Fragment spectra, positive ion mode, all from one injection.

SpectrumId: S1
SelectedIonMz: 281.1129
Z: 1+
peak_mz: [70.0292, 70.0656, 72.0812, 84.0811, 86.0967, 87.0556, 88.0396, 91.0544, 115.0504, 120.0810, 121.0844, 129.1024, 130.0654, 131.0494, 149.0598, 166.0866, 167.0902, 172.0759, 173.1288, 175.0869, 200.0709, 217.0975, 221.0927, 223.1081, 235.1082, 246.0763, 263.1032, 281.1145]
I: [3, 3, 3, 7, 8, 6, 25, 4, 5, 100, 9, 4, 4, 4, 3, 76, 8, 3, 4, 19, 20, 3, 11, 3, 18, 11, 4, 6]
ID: Level 2: Asp-Phe | C13H16N2O5 | [M+H]+ | c1(CC(N=C(O)C(N)CC(=O)O)C(=O)O)ccccc1. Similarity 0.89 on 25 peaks. RT = 1.0 min

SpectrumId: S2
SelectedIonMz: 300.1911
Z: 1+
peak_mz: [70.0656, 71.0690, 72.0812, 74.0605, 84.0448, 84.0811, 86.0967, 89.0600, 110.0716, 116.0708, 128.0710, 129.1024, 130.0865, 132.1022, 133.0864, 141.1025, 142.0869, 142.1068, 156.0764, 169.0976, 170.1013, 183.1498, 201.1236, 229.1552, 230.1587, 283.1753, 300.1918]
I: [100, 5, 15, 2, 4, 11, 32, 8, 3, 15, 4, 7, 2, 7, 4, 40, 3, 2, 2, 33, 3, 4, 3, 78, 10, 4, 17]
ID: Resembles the [M+H]+ spectrum of diprotin A (CCC(C)C(N)C(=O)N1CCCC1C(=O)NC(C(=O)O)C(C)CC, m/z 342.2387); the precursor differs by -C3H6. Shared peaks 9, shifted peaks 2. Ion C14H26N3O4+, neutral C14H25N3O4. The link is tentative. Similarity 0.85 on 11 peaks. RT = 1.1 min

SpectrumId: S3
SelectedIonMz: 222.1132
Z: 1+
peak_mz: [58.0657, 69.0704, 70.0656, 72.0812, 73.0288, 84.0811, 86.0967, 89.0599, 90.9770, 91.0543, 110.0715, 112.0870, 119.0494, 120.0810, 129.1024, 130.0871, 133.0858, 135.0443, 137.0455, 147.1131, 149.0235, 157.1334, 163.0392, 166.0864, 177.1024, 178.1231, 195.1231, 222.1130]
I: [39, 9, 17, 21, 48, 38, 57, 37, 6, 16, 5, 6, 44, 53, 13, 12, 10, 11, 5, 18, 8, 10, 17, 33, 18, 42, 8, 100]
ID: Ion formula C12H16NO3+; adduct and structure open. Confidence 0.99. RT = 1.1 min

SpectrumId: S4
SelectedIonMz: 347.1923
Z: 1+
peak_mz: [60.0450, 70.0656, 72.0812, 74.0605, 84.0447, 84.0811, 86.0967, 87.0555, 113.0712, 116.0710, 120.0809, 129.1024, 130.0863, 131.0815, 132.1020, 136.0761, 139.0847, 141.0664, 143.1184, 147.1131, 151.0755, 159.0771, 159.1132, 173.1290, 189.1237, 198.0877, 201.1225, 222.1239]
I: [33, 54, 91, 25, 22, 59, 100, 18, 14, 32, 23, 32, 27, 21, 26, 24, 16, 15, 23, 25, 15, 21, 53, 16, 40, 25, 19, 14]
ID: Peaks explained: 86.0967 C5H12N+, 72.0812 C4H10N+. C14H27N4O6+; most likely C14H26N4O6 as [M+H]+. No structure assigned. Class: Polypeptides. Confidence 0.94. RT = 1.1 min

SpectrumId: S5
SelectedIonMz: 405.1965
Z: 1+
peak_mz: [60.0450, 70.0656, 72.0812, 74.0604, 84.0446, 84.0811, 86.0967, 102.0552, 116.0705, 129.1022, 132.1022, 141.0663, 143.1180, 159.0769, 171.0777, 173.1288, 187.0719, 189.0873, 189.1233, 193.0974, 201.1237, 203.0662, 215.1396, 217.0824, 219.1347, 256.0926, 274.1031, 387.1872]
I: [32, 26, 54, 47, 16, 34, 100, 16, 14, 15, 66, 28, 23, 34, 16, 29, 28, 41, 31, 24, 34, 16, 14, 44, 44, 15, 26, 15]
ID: C16H29N4O8+; most likely C16H28N4O8 as [M+H]+. No structure assigned. Class: Polypeptides. Confidence 0.99. RT = 1.1 min

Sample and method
Sample origin: Mus musculus
Mass spectrometer: QExactive
Study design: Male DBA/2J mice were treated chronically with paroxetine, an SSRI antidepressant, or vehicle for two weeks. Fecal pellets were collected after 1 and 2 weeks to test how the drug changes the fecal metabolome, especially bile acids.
Strain: DBA/2J
Time: 1 week
Material: feces
Data set: Mouse Paroxetine administration
Tags: fecal metabolome, paroxetine, mouse
